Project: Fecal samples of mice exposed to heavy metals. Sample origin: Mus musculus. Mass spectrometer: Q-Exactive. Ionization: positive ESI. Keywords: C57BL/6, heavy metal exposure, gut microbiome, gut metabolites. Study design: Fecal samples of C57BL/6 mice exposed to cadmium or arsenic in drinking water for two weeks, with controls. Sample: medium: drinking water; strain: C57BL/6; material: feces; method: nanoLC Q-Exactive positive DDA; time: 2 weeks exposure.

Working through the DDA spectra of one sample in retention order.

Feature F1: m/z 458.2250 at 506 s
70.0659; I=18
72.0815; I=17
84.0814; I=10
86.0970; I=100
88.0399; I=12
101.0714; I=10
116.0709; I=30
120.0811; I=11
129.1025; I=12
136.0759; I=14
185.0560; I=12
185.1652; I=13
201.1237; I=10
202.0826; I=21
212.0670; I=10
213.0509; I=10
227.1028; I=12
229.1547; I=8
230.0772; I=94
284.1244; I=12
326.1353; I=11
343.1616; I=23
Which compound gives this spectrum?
Ion C19H32N5O8+, likely [M+H]+ of C19H31N5O8; structure open.
Peak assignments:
  m/z 70.0659 C4H8N+
  m/z 72.0815 C4H10N+
  m/z 84.0814 C5H10N+
  m/z 86.0970 C5H12N+
  m/z 88.0399 C3H6NO2+
  m/z 101.0714 C4H9N2O+
  m/z 116.0709 C5H10NO2+
  m/z 120.0811 C8H10N+
  m/z 129.1025 C6H13N2O+
  m/z 136.0759 C8H10NO+
  m/z 185.0560 C7H9N2O4+
  m/z 185.1652 C10H21N2O+
  m/z 201.1237 C9H17N2O3+
  m/z 202.0826 C7H12N3O4+
  m/z 212.0670 C8H10N3O4+
  m/z 213.0509 C8H9N2O5+
  m/z 227.1028 C10H15N2O4+
  m/z 229.1547 C11H21N2O3+
  m/z 230.0772 C8H12N3O5+
  m/z 284.1244 C12H18N3O5+ loss of C7H14N2O3
  m/z 326.1353 C14H20N3O6+ loss of C5H12N2O2
  m/z 343.1616 C14H23N4O6+ loss of C5H9NO2

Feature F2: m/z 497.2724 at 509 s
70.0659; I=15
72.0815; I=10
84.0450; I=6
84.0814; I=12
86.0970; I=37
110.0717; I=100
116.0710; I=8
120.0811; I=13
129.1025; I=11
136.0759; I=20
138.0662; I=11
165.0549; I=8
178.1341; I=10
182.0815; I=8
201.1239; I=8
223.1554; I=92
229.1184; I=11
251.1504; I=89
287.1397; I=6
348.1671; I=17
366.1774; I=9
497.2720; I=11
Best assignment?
Ion C22H37N6O7+, likely [M+H]+ of C22H36N6O7; structure open. Class: Polypeptides.
Peak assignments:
  m/z 70.0659 C4H8N+
  m/z 72.0815 C4H10N+
  m/z 84.0450 C4H6NO+
  m/z 84.0814 C5H10N+
  m/z 86.0970 C5H12N+
  m/z 110.0717 C5H8N3+
  m/z 116.0710 C5H10NO2+
  m/z 120.0811 C8H10N+
  m/z 129.1025 C6H13N2O+
  m/z 136.0759 C8H10NO+
  m/z 138.0662 C6H8N3O+
  m/z 165.0549 C9H9O3+
  m/z 178.1341 C10H16N3+
  m/z 182.0815 C9H12NO3+
  m/z 201.1239 C9H17N2O3+
  m/z 229.1184 C10H17N2O4+
  m/z 287.1397 C16H19N2O3+
  m/z 348.1671 C16H22N5O4+ loss of C6H15NO3
  m/z 366.1774 C16H24N5O5+ loss of C6H13NO2
  m/z 497.2720 C22H37N6O7+ precursor

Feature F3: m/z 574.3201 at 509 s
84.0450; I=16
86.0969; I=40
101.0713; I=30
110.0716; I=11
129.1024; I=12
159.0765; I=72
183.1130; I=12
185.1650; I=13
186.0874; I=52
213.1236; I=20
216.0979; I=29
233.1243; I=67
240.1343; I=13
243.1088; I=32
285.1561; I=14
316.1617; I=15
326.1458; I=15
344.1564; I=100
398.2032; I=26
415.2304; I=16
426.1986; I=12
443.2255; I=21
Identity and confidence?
Ion C24H44N7O9+, likely [M+H]+ of C24H43N7O9; structure open.
Peak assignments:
  m/z 84.0450 C4H6NO+
  m/z 86.0969 C5H12N+
  m/z 101.0713 C4H9N2O+
  m/z 110.0716 C5H8N3+
  m/z 129.1024 C6H13N2O+
  m/z 159.0765 C6H11N2O3+
  m/z 183.1130 C9H15N2O2+
  m/z 185.1650 C10H21N2O+
  m/z 186.0874 C7H12N3O3+
  m/z 213.1236 C10H17N2O3+
  m/z 216.0979 C8H14N3O4+
  m/z 344.1564 C13H22N5O6+
  m/z 415.2304 C17H31N6O6+ loss of C7H13NO3
  m/z 426.1986 C18H28N5O7+ loss of C6H16N2O2
  m/z 443.2255 C18H31N6O7+ loss of C6H13NO2

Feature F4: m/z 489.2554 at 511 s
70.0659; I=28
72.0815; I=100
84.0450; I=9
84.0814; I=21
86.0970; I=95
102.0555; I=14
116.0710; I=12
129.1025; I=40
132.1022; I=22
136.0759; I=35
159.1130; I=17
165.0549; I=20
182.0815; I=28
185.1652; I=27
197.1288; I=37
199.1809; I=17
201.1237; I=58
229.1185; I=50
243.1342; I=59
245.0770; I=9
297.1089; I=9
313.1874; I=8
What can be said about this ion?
Ion C21H37N4O9+, likely [M+H]+ of C21H36N4O9; structure open.
Ranked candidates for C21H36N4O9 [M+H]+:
  CC(C)CC(NC(=O)C(CCC(=O)O)NC(=O)C(CCC(=O)O)NC(=O)C(N)C(C)C)C(=O)O (in silico) (0.09)
  CCC(C)C(NC(=O)C(CCC(=O)O)NC(=O)C(CCC(=O)O)NC(=O)C(N)C(C)C)C(=O)O (in silico) (0.03)
  other (0.88)
Peak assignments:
  m/z 70.0659 C4H8N+
  m/z 72.0815 C4H10N+
  m/z 84.0450 C4H6NO+
  m/z 84.0814 C5H10N+
  m/z 86.0970 C5H12N+
  m/z 102.0555 C4H8NO2+
  m/z 116.0710 C5H10NO2+
  m/z 129.1025 C6H13N2O+
  m/z 132.1022 C6H14NO2+
  m/z 136.0759 C8H10NO+
  m/z 159.1130 C7H15N2O2+
  m/z 165.0549 C9H9O3+
  m/z 182.0815 C9H12NO3+
  m/z 185.1652 C10H21N2O+
  m/z 197.1288 C10H17N2O2+
  m/z 199.1809 C11H23N2O+
  m/z 201.1237 C9H17N2O3+
  m/z 229.1185 C10H17N2O4+
  m/z 243.1342 C11H19N2O4+
  m/z 245.0770 C9H13N2O6+
  m/z 297.1089 C13H17N2O6+ loss of C8H20N2O3

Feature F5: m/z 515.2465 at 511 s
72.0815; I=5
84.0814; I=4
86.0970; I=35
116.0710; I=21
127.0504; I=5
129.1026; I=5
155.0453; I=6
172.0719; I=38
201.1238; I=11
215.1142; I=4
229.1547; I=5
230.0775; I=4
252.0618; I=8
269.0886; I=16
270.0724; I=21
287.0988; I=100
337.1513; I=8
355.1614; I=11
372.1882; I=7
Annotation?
Ion C21H35N6O9+, likely [M+H]+ of C21H34N6O9; structure open.
Peak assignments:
  m/z 72.0815 C4H10N+
  m/z 84.0814 C5H10N+
  m/z 86.0970 C5H12N+
  m/z 116.0710 C5H10NO2+
  m/z 127.0504 C5H7N2O2+
  m/z 129.1026 C6H13N2O+
  m/z 155.0453 C6H7N2O3+
  m/z 172.0719 C6H10N3O3+
  m/z 201.1238 C9H17N2O3+
  m/z 215.1142 C8H15N4O3+
  m/z 229.1547 C11H21N2O3+
  m/z 230.0775 C8H12N3O5+
  m/z 252.0618 C10H10N3O5+
  m/z 270.0724 C10H12N3O6+
  m/z 287.0988 C10H15N4O6+
  m/z 355.1614 C15H23N4O6+ loss of C6H12N2O3
  m/z 372.1882 C15H26N5O6+ loss of C6H9NO3

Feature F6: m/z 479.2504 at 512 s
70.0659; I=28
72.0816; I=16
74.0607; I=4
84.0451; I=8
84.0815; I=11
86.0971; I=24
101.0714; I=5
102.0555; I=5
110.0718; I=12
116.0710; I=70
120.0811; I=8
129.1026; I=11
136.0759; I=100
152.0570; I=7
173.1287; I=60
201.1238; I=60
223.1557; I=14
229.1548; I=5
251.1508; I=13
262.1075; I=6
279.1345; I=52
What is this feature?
Ion C23H35N4O7+, likely [M+H]+ of C23H34N4O7; structure open.
Peak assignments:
  m/z 70.0659 C4H8N+
  m/z 72.0816 C4H10N+
  m/z 74.0607 C3H8NO+
  m/z 84.0451 C4H6NO+
  m/z 84.0815 C5H10N+
  m/z 86.0971 C5H12N+
  m/z 101.0714 C4H9N2O+
  m/z 102.0555 C4H8NO2+
  m/z 110.0718 C5H8N3+
  m/z 116.0710 C5H10NO2+
  m/z 120.0811 C8H10N+
  m/z 129.1026 C6H13N2O+
  m/z 136.0759 C8H10NO+
  m/z 173.1287 C8H17N2O2+
  m/z 201.1238 C9H17N2O3+
  m/z 229.1548 C11H21N2O3+
  m/z 279.1345 C14H19N2O4+

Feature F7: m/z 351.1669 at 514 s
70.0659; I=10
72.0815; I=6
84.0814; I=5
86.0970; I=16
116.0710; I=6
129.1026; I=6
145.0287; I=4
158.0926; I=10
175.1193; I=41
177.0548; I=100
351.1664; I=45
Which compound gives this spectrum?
Ion C16H23N4O5+, likely [M+H]+ of C16H22N4O5; structure open.
Ranked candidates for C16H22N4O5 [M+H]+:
  COc1cc(C=CC(=O)NC(CCCNC(=N)N)C(=O)O)ccc1O (in silico) (0.20)
  COc1ccc(C=CC(=O)NC(CCCN=C(N)N)C(=O)O)cc1O (0.06)
  other (0.74)
Peak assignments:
  m/z 70.0659 C4H8N+
  m/z 72.0815 C4H10N+
  m/z 84.0814 C5H10N+
  m/z 86.0970 C5H12N+
  m/z 116.0710 C5H10NO2+
  m/z 129.1026 C6H13N2O+
  m/z 145.0287 C9H5O2+
  m/z 158.0926 C6H12N3O2+ loss of C10H11NO3
  m/z 175.1193 C6H15N4O2+ loss of C10H8O3
  m/z 177.0548 C10H9O3+ loss of C6H14N4O2
  m/z 351.1664 C16H23N4O5+ precursor

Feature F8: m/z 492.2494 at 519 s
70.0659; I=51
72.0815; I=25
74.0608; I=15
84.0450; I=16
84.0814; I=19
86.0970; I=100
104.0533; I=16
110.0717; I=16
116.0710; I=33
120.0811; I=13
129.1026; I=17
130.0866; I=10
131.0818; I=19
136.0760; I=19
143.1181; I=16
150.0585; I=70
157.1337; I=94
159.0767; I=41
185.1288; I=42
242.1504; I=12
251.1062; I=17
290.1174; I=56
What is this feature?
Ion C20H38N5O7S+, likely [M+H]+ of C20H37N5O7S; structure open. Class: Polypeptides.
Peak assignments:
  m/z 70.0659 C4H8N+
  m/z 72.0815 C4H10N+
  m/z 74.0608 C3H8NO+
  m/z 84.0450 C4H6NO+
  m/z 84.0814 C5H10N+
  m/z 86.0970 C5H12N+
  m/z 104.0533 C4H10NS+
  m/z 110.0717 C5H8N3+
  m/z 116.0710 C5H10NO2+
  m/z 120.0811 C8H10N+
  m/z 129.1026 C6H13N2O+
  m/z 130.0866 C6H12NO2+
  m/z 131.0818 C5H11N2O2+
  m/z 136.0760 C8H10NO+
  m/z 143.1181 C7H15N2O+
  m/z 150.0585 C5H12NO2S+
  m/z 157.1337 C8H17N2O+
  m/z 159.0767 C6H11N2O3+
  m/z 185.1288 C9H17N2O2+
  m/z 242.1504 C11H20N3O3+
  m/z 290.1174 C11H20N3O4S+

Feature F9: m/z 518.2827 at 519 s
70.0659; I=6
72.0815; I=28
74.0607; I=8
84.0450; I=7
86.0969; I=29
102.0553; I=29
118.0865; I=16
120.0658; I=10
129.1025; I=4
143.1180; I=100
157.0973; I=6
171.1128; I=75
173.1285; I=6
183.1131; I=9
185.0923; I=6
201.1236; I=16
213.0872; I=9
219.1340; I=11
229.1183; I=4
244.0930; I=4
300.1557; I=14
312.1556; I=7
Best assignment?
Ion C22H40N5O9+, likely [M+H]+ of C22H39N5O9; structure open. Class: Carboxylic acids and derivatives.
Peak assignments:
  m/z 70.0659 C4H8N+
  m/z 72.0815 C4H10N+
  m/z 74.0607 C3H8NO+
  m/z 84.0450 C4H6NO+
  m/z 86.0969 C5H12N+
  m/z 102.0553 C4H8NO2+
  m/z 118.0865 C5H12NO2+
  m/z 120.0658 C4H10NO3+
  m/z 129.1025 C6H13N2O+
  m/z 143.1180 C7H15N2O+
  m/z 157.0973 C7H13N2O2+
  m/z 171.1128 C8H15N2O2+
  m/z 173.1285 C8H17N2O2+
  m/z 183.1131 C9H15N2O2+
  m/z 185.0923 C8H13N2O3+
  m/z 201.1236 C9H17N2O3+
  m/z 213.0872 C9H13N2O4+
  m/z 219.1340 C9H19N2O4+
  m/z 229.1183 C10H17N2O4+
  m/z 244.0930 C9H14N3O5+
  m/z 300.1557 C13H22N3O5+
  m/z 312.1556 C14H22N3O5+

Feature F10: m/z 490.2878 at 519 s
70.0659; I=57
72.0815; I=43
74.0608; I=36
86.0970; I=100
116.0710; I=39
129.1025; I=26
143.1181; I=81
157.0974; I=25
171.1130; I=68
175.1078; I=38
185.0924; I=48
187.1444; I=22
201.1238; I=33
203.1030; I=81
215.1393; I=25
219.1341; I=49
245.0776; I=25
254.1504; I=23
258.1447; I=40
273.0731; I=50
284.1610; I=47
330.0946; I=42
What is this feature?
Ion C21H40N5O8+, likely [M+H]+ of C21H39N5O8; structure open.
Peak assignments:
  m/z 70.0659 C4H8N+
  m/z 72.0815 C4H10N+
  m/z 74.0608 C3H8NO+
  m/z 86.0970 C5H12N+
  m/z 116.0710 C5H10NO2+
  m/z 129.1025 C6H13N2O+
  m/z 143.1181 C7H15N2O+
  m/z 157.0974 C7H13N2O2+
  m/z 171.1130 C8H15N2O2+
  m/z 175.1078 C7H15N2O3+
  m/z 185.0924 C8H13N2O3+
  m/z 187.1444 C9H19N2O2+
  m/z 201.1238 C9H17N2O3+
  m/z 203.1030 C8H15N2O4+
  m/z 215.1393 C10H19N2O3+
  m/z 219.1341 C9H19N2O4+
  m/z 245.0776 C9H13N2O6+
  m/z 254.1504 C12H20N3O3+
  m/z 258.1447 C11H20N3O4+
  m/z 273.0731 C10H13N2O7+
  m/z 284.1610 C13H22N3O4+

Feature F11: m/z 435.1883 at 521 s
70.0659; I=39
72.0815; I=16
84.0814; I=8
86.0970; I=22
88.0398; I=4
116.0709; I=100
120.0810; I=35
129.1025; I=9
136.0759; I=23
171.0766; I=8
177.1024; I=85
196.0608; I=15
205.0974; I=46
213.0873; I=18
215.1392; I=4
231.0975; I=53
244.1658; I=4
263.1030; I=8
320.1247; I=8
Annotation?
Ion C20H27N4O7+, likely [M+H]+ of C20H26N4O7; structure open. Class: Carboxylic acids and derivatives.
Ranked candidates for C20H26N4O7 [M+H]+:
  NCC(=O)NC(Cc1ccccc1)C(=O)NC(CC(=O)O)C(=O)N1CCCC1C(=O)O (in silico) (0.22)
  other (0.78)
Peak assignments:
  m/z 70.0659 C4H8N+
  m/z 72.0815 C4H10N+
  m/z 84.0814 C5H10N+
  m/z 86.0970 C5H12N+
  m/z 88.0398 C3H6NO2+
  m/z 116.0709 C5H10NO2+
  m/z 120.0810 C8H10N+
  m/z 129.1025 C6H13N2O+
  m/z 136.0759 C8H10NO+
  m/z 171.0766 C7H11N2O3+
  m/z 177.1024 C10H13N2O+
  m/z 196.0608 C9H10NO4+
  m/z 205.0974 C11H13N2O2+
  m/z 213.0873 C9H13N2O4+
  m/z 215.1392 C10H19N2O3+
  m/z 231.0975 C9H15N2O5+
  m/z 244.1658 C11H22N3O3+ loss of C9H5NO4
  m/z 263.1030 C13H15N2O4+ loss of C7H12N2O3
  m/z 320.1247 C15H18N3O5+ loss of C5H9NO2

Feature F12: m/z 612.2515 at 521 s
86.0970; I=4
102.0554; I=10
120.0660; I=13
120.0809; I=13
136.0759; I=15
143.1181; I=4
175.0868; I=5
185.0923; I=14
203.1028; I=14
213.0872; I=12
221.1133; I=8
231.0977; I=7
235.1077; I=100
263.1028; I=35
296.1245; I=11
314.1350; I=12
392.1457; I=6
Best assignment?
Ion C26H38N5O12+, likely [M+H]+ of C26H37N5O12; structure open. Class: Polypeptides.
Ranked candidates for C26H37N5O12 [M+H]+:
  CC(O)C(NC(=O)C(NC(=O)C(CCC(=O)O)NC(=O)C(Cc1ccccc1)NC(=O)C(N)CC(=O)O)C(C)O)C(=O)O (in silico) (0.15)
  other (0.85)
Peak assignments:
  m/z 86.0970 C5H12N+
  m/z 102.0554 C4H8NO2+
  m/z 120.0660 C4H10NO3+
  m/z 120.0809 C8H10N+
  m/z 136.0759 C8H10NO+
  m/z 143.1181 C7H15N2O+
  m/z 175.0868 C10H11N2O+
  m/z 185.0923 C8H13N2O3+
  m/z 203.1028 C8H15N2O4+
  m/z 213.0872 C9H13N2O4+
  m/z 221.1133 C8H17N2O5+
  m/z 231.0977 C9H15N2O5+
  m/z 263.1028 C13H15N2O4+
  m/z 296.1245 C13H18N3O5+
  m/z 314.1350 C13H20N3O6+
  m/z 392.1457 C18H22N3O7+
